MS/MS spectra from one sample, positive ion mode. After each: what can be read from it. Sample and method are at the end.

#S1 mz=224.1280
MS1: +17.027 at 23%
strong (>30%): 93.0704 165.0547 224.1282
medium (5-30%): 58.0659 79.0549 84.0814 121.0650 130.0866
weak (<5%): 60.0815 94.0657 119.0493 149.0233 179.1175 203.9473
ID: Ion formula C12H18NO3+; adduct and structure open. (p = 0.99). It comes off at 13.8 min. CE 35.

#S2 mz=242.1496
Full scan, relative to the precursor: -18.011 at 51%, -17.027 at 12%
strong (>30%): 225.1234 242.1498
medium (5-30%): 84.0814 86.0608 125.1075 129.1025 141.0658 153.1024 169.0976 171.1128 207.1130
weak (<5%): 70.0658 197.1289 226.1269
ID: Ion C11H20N3O3+, likely [M+H]+ of C11H19N3O3; structure open. Likely class: Carboxylic acids and derivatives. (p = 0.72). It comes off at 13.8 min. CE 35.
Structure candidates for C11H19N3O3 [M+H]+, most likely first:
- 0.14 CC(C)CC1NC(=O)C(CCC(N)=O)NC1=O
- 0.13 NCCCCC1NC(=O)C2CC(O)CN2C1=O (in silico)
- 0.73 none of these

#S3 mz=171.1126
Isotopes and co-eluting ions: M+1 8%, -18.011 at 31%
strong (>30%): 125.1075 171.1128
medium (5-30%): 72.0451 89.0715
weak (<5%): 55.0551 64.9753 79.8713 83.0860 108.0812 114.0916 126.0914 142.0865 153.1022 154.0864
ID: Ion formula C8H15N2O2+; adduct and structure open. (p = 0.99). It comes off at 13.9 min. CE 35.

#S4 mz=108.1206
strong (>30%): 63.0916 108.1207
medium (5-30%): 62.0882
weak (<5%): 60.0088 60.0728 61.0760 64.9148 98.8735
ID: No annotation. It comes off at 13.9 min. CE 35.

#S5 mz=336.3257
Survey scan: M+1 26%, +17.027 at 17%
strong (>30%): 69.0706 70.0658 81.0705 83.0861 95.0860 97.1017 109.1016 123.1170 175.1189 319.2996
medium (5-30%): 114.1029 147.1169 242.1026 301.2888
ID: Ion formula C22H42NO+; adduct and structure open. (p = 0.95). It comes off at 14.0 min. CE 35.

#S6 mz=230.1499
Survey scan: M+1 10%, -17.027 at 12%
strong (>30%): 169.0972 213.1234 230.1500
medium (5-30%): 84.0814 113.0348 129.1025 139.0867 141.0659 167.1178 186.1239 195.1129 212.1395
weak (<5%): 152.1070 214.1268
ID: Ion C10H20N3O3+, likely [M+H]+ of C10H19N3O3; structure open. (p = 0.89). It comes off at 13.8 min. CE 35.
Structure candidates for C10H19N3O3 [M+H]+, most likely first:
- 0.15 CC(O)C1NC(=O)C(CCCCN)NC1=O (in silico)
- 0.85 none of these

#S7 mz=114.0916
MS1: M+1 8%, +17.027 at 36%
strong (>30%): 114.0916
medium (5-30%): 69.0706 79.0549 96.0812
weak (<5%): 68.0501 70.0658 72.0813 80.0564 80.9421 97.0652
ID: Ion formula C6H12NO+; adduct and structure open. (p = 1.00). It comes off at 13.8 min. CE 35.

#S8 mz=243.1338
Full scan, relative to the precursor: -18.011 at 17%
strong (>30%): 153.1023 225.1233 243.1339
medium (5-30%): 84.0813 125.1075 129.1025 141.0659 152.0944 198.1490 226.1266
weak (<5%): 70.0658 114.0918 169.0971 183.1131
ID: Ion formula C11H19N2O4+; adduct and structure open. (p = 0.97). It comes off at 13.9 min. CE 35.

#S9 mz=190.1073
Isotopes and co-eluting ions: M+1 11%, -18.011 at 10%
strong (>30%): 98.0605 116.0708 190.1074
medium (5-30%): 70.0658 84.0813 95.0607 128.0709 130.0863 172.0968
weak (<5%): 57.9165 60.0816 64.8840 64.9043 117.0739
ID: Ion formula C8H16NO4+; adduct and structure open. Likely class: Carboxylic acids and derivatives. (p = 1.00). It comes off at 13.9 min. CE 35.

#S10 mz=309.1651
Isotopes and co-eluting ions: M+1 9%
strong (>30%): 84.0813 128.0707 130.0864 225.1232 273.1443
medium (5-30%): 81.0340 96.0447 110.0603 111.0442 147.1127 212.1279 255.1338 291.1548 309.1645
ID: [M+H]+ of fructosyl-lysine (C12H24N2O7); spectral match. NC(CCCCNCC(=O)C(O)C(O)C(O)CO)C(=O)O. It comes off at 13.9 min. CE 35.

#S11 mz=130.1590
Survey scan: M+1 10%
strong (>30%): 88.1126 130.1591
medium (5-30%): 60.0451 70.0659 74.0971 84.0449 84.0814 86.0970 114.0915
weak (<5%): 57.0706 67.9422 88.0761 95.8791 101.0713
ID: Ion formula C8H20N+; adduct and structure open. Likely class: Organonitrogen compounds. (p = 0.97). It comes off at 13.9 min. CE 35.

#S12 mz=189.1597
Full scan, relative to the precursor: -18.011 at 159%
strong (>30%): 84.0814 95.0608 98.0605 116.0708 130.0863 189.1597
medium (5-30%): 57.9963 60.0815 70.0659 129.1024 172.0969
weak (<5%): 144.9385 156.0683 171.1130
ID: Ion formula C9H21N2O2+; adduct and structure open. Likely class: Carboxylic acids and derivatives. (p = 1.00). It comes off at 13.9 min. CE 35.

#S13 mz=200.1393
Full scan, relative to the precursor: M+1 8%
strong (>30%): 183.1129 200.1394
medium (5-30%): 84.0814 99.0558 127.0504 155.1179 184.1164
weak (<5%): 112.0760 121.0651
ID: Ion formula C9H18N3O2+; adduct and structure open. (p = 1.00). It comes off at 13.8 min. CE 35.
Structure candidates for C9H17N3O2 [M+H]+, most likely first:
- 0.42 3-(4-aminobutyl)-6-methylpiperazine-2,5-dione, CC1NC(=O)C(CCCCN)NC1=O
- 0.58 none of these

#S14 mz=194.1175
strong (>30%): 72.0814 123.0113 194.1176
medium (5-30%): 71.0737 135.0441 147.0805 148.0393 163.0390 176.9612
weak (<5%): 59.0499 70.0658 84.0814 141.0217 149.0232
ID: Ion formula C11H16NO2+; adduct and structure open. (p = 1.00). It comes off at 13.9 min. CE 35.

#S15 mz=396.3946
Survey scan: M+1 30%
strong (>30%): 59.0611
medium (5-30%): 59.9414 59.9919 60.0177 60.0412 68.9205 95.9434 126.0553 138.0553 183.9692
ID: Ion formula C24H50N3O+; adduct and structure open. This ion alone may not settle the call. (p = 0.90). It comes off at 13.8 min. CE 35.

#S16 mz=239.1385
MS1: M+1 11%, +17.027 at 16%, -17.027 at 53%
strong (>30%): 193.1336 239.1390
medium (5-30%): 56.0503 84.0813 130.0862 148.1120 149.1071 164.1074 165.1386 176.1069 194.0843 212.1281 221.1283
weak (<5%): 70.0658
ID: Ion formula C12H19N2O3+; adduct and structure open. (p = 0.98). It comes off at 13.9 min. CE 35.
Structure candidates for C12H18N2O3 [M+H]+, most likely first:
- 0.04 O=C(O)C1C2CNCC(C2)C2CCCC(=O)N21
- 0.04 2-amino-6-(2-formyl-5-methylpyrrol-1-yl)hexanoic acid, Cc1ccc(C=O)n1CCCCC(N)C(=O)O (in silico)
- 0.03 O=C(O)C1CC2(CN1)CC1(CCCC1)NC2=O
- 0.89 none of these

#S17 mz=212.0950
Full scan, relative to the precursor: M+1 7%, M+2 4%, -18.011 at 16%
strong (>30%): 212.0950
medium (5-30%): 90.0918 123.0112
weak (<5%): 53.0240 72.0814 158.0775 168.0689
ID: Ion formula C7H18NO4S+; adduct and structure open. Likely class: Organic sulfonic acids and derivatives. (p = 1.00). It comes off at 13.8 min. CE 35.

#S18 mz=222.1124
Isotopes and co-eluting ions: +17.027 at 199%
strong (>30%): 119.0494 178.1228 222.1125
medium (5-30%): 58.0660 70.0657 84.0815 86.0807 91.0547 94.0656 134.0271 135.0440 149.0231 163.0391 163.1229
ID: Ion formula C12H16NO3+; adduct and structure open. (p = 0.99). It comes off at 13.8 min. CE 35.

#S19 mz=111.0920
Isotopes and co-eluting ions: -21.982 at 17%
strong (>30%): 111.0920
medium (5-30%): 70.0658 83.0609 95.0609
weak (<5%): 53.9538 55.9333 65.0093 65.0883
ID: Ion formula C6H11N2+; adduct and structure open. (p = 0.99). It comes off at 13.9 min. CE 35.

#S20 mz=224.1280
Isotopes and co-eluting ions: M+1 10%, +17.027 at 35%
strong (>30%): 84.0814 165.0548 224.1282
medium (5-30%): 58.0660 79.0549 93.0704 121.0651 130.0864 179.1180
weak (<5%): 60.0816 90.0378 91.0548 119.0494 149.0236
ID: Ion formula C12H18NO3+; adduct and structure open. (p = 0.99). It comes off at 14.0 min. CE 35.

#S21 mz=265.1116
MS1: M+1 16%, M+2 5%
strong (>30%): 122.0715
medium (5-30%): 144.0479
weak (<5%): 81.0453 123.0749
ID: Ion formula C12H17N4OS+; adduct and structure open. Likely class: Diazines. (p = 1.00). It comes off at 14.0 min. CE 35.

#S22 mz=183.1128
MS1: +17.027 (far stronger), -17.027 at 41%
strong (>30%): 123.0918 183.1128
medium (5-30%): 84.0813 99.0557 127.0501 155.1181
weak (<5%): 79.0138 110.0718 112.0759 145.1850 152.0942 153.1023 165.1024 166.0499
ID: Tentative composition C9H15N2O2+. Possibly formed in the source. (p = 0.78). It comes off at 13.9 min. CE 35.

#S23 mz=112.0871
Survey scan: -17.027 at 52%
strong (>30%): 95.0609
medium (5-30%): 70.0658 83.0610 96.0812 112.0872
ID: Ion C5H10N3+, likely [M+H]+ of C5H9N3; structure open. (p = 0.99). It comes off at 13.9 min. CE 35.
Structure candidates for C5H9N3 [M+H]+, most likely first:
- 0.41 Histamine, NCCc1c[nH]cn1
- 0.59 none of these

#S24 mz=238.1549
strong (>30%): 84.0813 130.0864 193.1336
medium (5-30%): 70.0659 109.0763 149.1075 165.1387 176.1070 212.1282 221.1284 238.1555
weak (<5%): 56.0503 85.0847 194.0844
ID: Ion C12H20N3O2+, likely [M+H]+ of C12H19N3O2; structure open. Likely class: Carboxylic acids and derivatives. (p = 0.86). It comes off at 13.8 min. CE 35.
Structure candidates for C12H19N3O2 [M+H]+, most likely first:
- 0.45 2-amino-6-(pyridin-2-ylmethylamino)hexanoic acid, NC(CCCCNCc1ccccn1)C(=O)O
- 0.09 1H-azepin-2-yl (2S)-2,6-diaminohexanoate, NCCCCC(N)C(=O)OC1=CC=CC=CN1
- 0.08 2-amino-6-(pyridin-3-ylmethylamino)hexanoic acid, NC(CCCCNCc1cccnc1)C(=O)O
- 0.07 2-amino-6-(4-aminoanilino)hexanoic acid, Nc1ccc(NCCCCC(N)C(=O)O)cc1
- 0.31 none of these

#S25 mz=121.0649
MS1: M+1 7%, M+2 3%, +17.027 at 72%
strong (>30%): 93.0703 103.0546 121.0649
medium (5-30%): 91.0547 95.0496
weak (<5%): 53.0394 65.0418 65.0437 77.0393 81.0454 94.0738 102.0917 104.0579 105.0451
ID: Ion formula C8H9O+; adduct and structure open. (p = 1.00). It comes off at 13.9 min. CE 35.

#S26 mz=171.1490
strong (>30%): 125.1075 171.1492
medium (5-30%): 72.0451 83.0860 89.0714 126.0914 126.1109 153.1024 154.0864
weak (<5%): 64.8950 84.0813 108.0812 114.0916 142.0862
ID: Ion formula C9H19N2O+; adduct and structure open. This ion alone may not settle the call. (p = 0.98). It comes off at 13.9 min. CE 35.

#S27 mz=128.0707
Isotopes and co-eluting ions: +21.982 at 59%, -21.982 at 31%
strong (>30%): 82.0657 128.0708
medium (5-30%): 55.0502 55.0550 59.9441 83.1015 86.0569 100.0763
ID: Ion formula C6H10NO2+; adduct and structure open. (p = 1.00). It comes off at 13.8 min. CE 35.
Structure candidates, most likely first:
- 0.15 O=C(O)C1=NCCCC1 as [M+H]+
- 0.07 Isoguvacine, O=C(O)C1=CCNCC1 as [M+H]+
- 0.04 O=C(O)C1CCC(O)CN1 as [M+H-H2O]+
- 0.04 4-Methylene-proline, C=C1CNC(C(=O)O)C1 as [M+H]+
- 0.70 none of these

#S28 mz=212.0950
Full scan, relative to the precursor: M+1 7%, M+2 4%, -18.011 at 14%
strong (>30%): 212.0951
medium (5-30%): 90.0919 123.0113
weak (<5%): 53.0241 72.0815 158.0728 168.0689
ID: Ion formula C7H18NO4S+; adduct and structure open. Likely class: Organic sulfonic acids and derivatives. (p = 1.00). It comes off at 14.0 min. CE 35.

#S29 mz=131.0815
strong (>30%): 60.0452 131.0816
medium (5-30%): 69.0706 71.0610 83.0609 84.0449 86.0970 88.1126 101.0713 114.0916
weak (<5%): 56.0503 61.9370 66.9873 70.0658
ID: Ion formula C5H11N2O2+; adduct and structure open. (p = 0.94). It comes off at 13.9 min. CE 35.

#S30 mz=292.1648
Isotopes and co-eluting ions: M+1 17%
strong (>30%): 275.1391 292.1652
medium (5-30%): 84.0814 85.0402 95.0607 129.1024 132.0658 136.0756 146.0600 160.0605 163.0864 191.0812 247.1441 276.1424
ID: Ion formula C15H22N3O3+; adduct and structure open. Likely class: Carboxylic acids and derivatives. (p = 0.99). It comes off at 13.9 min. CE 35.

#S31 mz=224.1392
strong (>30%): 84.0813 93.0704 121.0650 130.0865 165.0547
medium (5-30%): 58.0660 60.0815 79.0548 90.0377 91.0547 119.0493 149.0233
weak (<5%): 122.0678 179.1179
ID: Ion formula C11H18N3O2+; adduct and structure open. This ion alone may not settle the call. (p = 0.93). It comes off at 13.9 min. CE 35.

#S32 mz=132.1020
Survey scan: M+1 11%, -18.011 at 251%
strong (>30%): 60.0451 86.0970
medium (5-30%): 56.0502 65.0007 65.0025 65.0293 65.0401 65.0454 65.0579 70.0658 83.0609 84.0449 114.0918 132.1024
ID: Ion formula C6H14NO2+; adduct and structure open. (p = 1.00). It comes off at 14.0 min. CE 35.

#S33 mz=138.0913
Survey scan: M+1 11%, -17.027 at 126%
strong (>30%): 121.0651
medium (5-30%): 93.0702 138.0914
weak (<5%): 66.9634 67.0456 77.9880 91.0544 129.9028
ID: Ion formula C8H12NO+; adduct and structure open. Likely class: Benzene and substituted derivatives. (p = 1.00). It comes off at 13.9 min. CE 35.

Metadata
Sample origin: Bacteroides thetaiotaomicron
Acquired on: Thermo Q-Exactive HF
Preparation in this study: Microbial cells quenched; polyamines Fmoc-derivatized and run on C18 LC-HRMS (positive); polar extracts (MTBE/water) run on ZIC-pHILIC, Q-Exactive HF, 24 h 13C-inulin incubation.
Sample: material: microbial cells; method: HILIC-HRMS; strain: ATCC 29148; time: 24 h; treatment: 13C-labelled inulin tracer
Project: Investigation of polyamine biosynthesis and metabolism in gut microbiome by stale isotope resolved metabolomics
